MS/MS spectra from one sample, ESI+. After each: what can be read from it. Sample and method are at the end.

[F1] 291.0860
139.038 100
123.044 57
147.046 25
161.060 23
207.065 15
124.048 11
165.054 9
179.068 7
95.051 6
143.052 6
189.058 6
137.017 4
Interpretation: Ion formula probably C15H15O6+. May be an in-source fragment. It comes off at 183 s.
Peak formulas, by exact mass: 207.065 C11H11O4+ (loss of C4H4O2) | 165.054 C9H9O3+ (loss of C6H6O3) | 161.060 C10H9O2+ (loss of C5H6O4) | 139.038 C7H7O3+ (loss of C8H8O3) | 123.044 C7H7O2+ (loss of C8H8O4)

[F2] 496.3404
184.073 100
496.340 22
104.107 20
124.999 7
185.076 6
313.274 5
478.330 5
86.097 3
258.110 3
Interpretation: Fragments are those of a lysophosphatidylcholine. Mass fits LPC 16:0, C24H50NO7P, as [M+H]+. It comes off at 421 s.
Peak formulas, by exact mass: 496.340 C24H51NO7P+ precursor | 478.330 C24H49NO6P+ (loss of H2O) | 313.274 C19H37O3+ (loss of C5H14NO4P) | 184.073 C5H15NO4P+ | 124.999 C2H6O4P+ | 104.107 C5H14NO+

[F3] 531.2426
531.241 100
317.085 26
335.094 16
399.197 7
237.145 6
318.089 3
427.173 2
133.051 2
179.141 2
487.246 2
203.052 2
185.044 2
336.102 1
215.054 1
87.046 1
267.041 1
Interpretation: Ion C23H40NaO12+, likely [M+Na]+ of C23H40O12; structure open. It comes off at 275 s.
Peak formulas, by exact mass: 531.241 C23H40NaO12+ precursor | 399.197 C18H32NaO8+ (loss of C5H8O4) | 335.094 C11H20NaO10+ (loss of C12H20O2) | 317.085 C11H18NaO9+ | 237.145 C12H22NaO3+ | 203.052 C6H12NaO6+ | 185.044 C8H9O5+ | 179.141 C10H20NaO+

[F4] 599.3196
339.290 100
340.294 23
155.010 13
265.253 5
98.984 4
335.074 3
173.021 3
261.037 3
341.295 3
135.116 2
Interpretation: Ion C27H52O12P+, likely [M+H]+ of C27H51O12P; structure open. It comes off at 417 s.
Peak formulas, by exact mass: 339.290 C21H39O3+ | 155.010 C3H8O5P+

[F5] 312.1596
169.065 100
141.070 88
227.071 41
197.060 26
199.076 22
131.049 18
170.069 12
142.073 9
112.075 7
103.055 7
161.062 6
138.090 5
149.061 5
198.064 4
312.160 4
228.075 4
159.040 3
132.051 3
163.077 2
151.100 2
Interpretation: Ion formula C19H22NO3+; adduct and structure open. It comes off at 393 s.
Peak formulas, by exact mass: 312.160 C19H22NO3+ precursor | 227.071 C14H11O3+ (loss of C5H11N) | 199.076 C13H11O2+ (loss of C6H11NO) | 197.060 C13H9O2+ (loss of C6H13NO) | 169.065 C12H9O+ (loss of C7H13NO2) | 141.070 C11H9+ (loss of C8H13NO3) | 138.090 C8H12NO+ (loss of C11H10O2) | 131.049 C9H7O+ (loss of C10H15NO2) | 112.075 C6H10NO+ | 103.055 C8H7+

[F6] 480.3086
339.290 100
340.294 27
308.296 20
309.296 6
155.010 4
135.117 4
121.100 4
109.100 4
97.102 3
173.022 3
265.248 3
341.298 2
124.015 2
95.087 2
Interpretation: LPE 18:1, C23H46NO7P, [M+H]+; lysophosphatidylethanolamine by its class-specific fragments. It comes off at 430 s.
Peak formulas, by exact mass: 339.290 C21H39O3+ (loss of C2H8NO4P) | 155.010 C3H8O5P+

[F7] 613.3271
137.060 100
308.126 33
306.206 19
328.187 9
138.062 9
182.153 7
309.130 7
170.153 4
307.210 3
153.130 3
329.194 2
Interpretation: No confident match or formula. It comes off at 367 s.

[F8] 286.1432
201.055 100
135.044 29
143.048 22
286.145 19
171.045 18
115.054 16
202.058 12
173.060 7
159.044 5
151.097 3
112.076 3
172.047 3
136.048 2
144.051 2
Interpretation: Neutral formula C17H19NO3 ([M+H]+); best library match Piperine, SMILES C(=CC=CC(=O)N1CCCCC1)c1ccc2c(c1)OCO2. It comes off at 361 s.
Peak formulas, by exact mass: 286.145 C17H20NO3+ precursor | 201.055 C12H9O3+ (loss of C5H11N) | 173.060 C11H9O2+ (loss of C6H11NO) | 159.044 C10H7O2+ (loss of C7H13NO) | 143.048 C10H7O+ (loss of C7H13NO2) | 135.044 C8H7O2+ (loss of C9H13NO) | 115.054 C9H7+ (loss of C8H13NO3) | 112.076 C6H10NO+ (loss of C11H10O2)

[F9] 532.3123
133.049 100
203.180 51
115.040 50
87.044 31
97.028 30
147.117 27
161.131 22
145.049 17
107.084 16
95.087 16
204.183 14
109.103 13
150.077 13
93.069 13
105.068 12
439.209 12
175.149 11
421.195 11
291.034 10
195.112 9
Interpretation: Ion C26H46NO10+, likely [M+NH4]+ of C26H42O10; structure open. It comes off at 325 s.
Peak formulas, by exact mass: 291.034 C10H11O10+ | 203.180 C15H23+ | 175.149 C13H19+ | 161.131 C12H17+ | 150.077 C5H12NO4+ | 147.117 C11H15+ | 145.049 C6H9O4+ | 133.049 C5H9O4+ | 115.040 C5H7O3+ | 97.028 C5H5O2+ | 93.069 C7H9+ | 87.044 C4H7O2+

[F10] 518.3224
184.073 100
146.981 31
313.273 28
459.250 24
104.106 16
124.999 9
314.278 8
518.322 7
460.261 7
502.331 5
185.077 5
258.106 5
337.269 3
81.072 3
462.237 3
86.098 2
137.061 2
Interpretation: Ion formula C24H50NNaO7P+; adduct and structure open. Class: Glycerophospholipids. It comes off at 415 s.
Peak formulas, by exact mass: 518.322 C24H50NNaO7P+ precursor | 313.273 C19H37O3+ | 146.981 C2H5NaO4P+ | 104.106 C5H14NO+

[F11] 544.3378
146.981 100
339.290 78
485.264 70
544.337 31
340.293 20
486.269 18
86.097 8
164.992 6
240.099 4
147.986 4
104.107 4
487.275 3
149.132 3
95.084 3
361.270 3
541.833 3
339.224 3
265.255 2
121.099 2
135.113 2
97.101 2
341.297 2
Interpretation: Ion formula C26H52NNaO7P+; adduct and structure open. Class: Glycerophospholipids. It comes off at 426 s.
Peak formulas, by exact mass: 544.337 C26H52NNaO7P+ precursor | 485.264 C23H43NaO7P+ (loss of C3H9N) | 339.290 C21H39O3+ | 164.992 C2H7NaO5P+ | 146.981 C2H5NaO4P+ | 86.097 C5H12N+

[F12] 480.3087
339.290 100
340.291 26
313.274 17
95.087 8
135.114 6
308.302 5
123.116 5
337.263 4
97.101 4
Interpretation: lysophosphatidylethanolamine; LPE 18:1; C23H46NO7P; [M+H]+. It comes off at 425 s.
Peak formulas, by exact mass: 313.274 C19H37O3+ (loss of C4H10NO4P) | 123.116 C9H15+ | 97.101 C7H13+

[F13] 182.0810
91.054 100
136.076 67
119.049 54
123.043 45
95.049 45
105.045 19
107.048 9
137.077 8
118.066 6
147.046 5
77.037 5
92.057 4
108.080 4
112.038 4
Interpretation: [M+H]+ of Tyrosine (C9H11NO3); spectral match. NC(Cc1ccc(O)cc1)C(=O)O. It comes off at 22 s.
Peak formulas, by exact mass: 136.076 C8H10NO+ tyrosine immonium | 123.043 C7H7O2+ (loss of C2H5NO) | 119.049 C8H7O+ (loss of CH5NO2) | 107.048 C7H7O+ hydroxybenzyl | 95.049 C6H7O+ (loss of C3H5NO2) | 91.054 C7H7+ benzyl/tropylium

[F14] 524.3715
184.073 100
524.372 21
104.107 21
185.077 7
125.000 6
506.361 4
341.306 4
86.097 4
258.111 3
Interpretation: LPC 18:0, C26H54NO7P, [M+H]+; lysophosphatidylcholine by its class-specific fragments. Branching and the place of the chain on the backbone are not determined. It comes off at 460 s.
Peak formulas, by exact mass: 524.372 C26H55NO7P+ precursor | 506.361 C26H53NO6P+ (loss of H2O) | 341.306 C21H41O3+ (loss of C5H14NO4P) | 184.073 C5H15NO4P+ | 125.000 C2H6O4P+ | 104.107 C5H14NO+

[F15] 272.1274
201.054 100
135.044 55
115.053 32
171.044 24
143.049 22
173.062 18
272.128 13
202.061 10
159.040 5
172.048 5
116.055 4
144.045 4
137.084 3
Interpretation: [M+H]+ of Piperyline (C16H17NO3); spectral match. O=C(C=CC=Cc1ccc2c(c1)OCO2)N1CCCC1 Regioisomers cannot be ruled out by MS2. It comes off at 336 s.
Peak formulas, by exact mass: 272.128 C16H18NO3+ precursor | 201.054 C12H9O3+ (loss of C4H9N) | 171.044 C11H7O2+ (loss of C5H11NO) | 143.049 C10H7O+ (loss of C6H11NO2) | 135.044 C8H7O2+ (loss of C8H11NO) | 115.053 C9H7+ (loss of C7H11NO3)

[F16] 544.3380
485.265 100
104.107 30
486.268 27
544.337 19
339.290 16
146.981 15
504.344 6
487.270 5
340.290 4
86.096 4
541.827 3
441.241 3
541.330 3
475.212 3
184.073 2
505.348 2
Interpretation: Tentative: LPC 18:1 (C26H52NO7P, [M+Na]+). The chain is known only by its carbons and double bonds. It comes off at 433 s.
Peak formulas, by exact mass: 544.337 C26H52NNaO7P+ precursor | 485.265 C23H43NaO7P+ (loss of C3H9N) | 339.290 C21H39O3+ | 146.981 C2H5NaO4P+ | 104.107 C5H14NO+ | 86.096 C5H12N+

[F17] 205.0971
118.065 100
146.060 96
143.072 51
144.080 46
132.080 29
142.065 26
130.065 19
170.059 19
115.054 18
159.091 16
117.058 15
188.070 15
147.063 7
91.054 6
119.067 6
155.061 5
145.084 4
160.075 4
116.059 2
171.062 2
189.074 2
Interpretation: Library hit: Tryptophan; C11H12N2O2; [M+H]+; NC(Cc1c[nH]c2ccccc12)C(=O)O. It comes off at 53 s.
Peak formulas, by exact mass: 188.070 C11H10NO2+ (loss of NH3) | 170.059 C11H8NO+ (loss of H2O + NH3) | 159.091 C10H11N2+ tryptophan immonium | 146.060 C9H8NO+ (loss of C2H5NO) | 144.080 C10H10N+ (loss of CH3NO2) | 143.072 C10H9N+• | 142.065 C10H8N+ (loss of CH5NO2) | 132.080 C9H10N+ (loss of C2H3NO2) | 130.065 C9H8N+ indolylmethyl (quinolinium) | 118.065 C8H8N+ (loss of C3H5NO2) | 117.058 C8H7N+• | 115.054 C9H7+ (loss of C2H6N2O2) | 91.054 C7H7+ (loss of C4H6N2O2)

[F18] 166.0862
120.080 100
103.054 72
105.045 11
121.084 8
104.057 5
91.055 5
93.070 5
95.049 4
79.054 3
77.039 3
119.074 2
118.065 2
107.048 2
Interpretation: Level 2: Phenylalanine | C9H11NO2 | [M+H]+ | NC(Cc1ccccc1)C(=O)O. It comes off at 30 s.
Peak formulas, by exact mass: 120.080 C8H10N+ phenylalanine immonium | 118.065 C8H8N+ (loss of CH4O2) | 103.054 C8H7+ (loss of CH5NO2) | 95.049 C6H7O+ (loss of C3H5NO) | 93.070 C7H9+ (loss of C2H3NO2) | 91.055 C7H7+ benzyl/tropylium | 79.054 C6H7+ (loss of C3H5NO2)

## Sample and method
Source given for the study: food metagenome
Instrument: maXis
Study design: Untargeted metabolomics of a plate of diverse complex foods from the Global FoodOmics project, extracted with ethanol. The runs cover many different foods with no controlled comparison, plus solvent blanks and a standard mix.
Preparation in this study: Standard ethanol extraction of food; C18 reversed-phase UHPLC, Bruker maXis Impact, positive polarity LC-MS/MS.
Extract: ethanol
Material: Cashew_nuts_NFS
Method: C18 RP-UHPLC, maXis Impact, positive LC-MS/MS
Title: GFOP - Food - Plate13 complex
Accession: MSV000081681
